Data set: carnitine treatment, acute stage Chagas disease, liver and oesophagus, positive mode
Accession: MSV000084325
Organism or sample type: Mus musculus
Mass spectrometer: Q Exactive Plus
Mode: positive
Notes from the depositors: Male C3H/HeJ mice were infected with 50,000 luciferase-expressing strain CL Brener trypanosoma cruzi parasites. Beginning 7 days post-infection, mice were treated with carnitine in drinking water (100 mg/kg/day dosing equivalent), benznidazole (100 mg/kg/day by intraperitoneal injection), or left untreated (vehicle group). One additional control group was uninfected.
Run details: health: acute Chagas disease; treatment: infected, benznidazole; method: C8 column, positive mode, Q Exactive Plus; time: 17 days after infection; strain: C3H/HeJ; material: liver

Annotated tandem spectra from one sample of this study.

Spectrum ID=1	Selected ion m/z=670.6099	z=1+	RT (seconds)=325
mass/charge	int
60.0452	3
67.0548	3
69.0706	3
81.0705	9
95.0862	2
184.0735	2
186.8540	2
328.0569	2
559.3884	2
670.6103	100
[M+Na]+ of Cer 42:2;O2, C42H81NO3. This ion alone may not settle the call.
Peak assignments: 60.0452 C2H6NO+ | 67.0548 C5H7+ | 69.0706 C5H9+ | 81.0705 C6H9+ | 95.0862 C7H11+ | 670.6103 C42H81NNaO3+ (precursor)

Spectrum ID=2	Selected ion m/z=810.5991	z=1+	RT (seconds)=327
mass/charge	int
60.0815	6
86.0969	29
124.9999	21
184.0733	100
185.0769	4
Level 3: PC 38:4 | C46H84NO8P | [M+H]+.
Peak assignments: 60.0815 C3H10N+ | 86.0969 C5H12N+ | 124.9999 C2H6O4P+ | 184.0733 C5H15NO4P+

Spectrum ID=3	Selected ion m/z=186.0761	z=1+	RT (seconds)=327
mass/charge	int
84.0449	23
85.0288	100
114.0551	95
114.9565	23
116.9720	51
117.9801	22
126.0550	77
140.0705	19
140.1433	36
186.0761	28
The ion is C8H12NO4+.
Peak assignments: 84.0449 C4H6NO+ | 85.0288 C4H5O2+ | 114.0551 C5H8NO2+ | 126.0550 C6H8NO2+ | 140.0705 C7H10NO2+ | 186.0761 C8H12NO4+ (precursor)

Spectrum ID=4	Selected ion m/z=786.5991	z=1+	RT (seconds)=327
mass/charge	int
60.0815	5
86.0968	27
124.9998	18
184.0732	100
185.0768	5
Level 3: PC 36:2 | C44H84NO8P | [M+H]+. Only the total of carbons and double bonds is known.
Peak assignments: 60.0815 C3H10N+ | 86.0968 C5H12N+ | 124.9998 C2H6O4P+ | 184.0732 C5H15NO4P+

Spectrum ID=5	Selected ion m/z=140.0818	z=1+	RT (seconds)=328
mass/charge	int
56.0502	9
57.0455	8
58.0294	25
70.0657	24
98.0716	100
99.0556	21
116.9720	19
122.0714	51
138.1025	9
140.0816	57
The ion is C6H10N3O+.
Peak assignments: 56.0502 C3H6N+ | 57.0455 C2H5N2+ | 58.0294 C2H4NO+ | 70.0657 C4H8N+ | 98.0716 C4H8N3+ | 99.0556 C4H7N2O+ | 122.0714 C6H8N3+ | 140.0816 C6H10N3O+ (precursor)
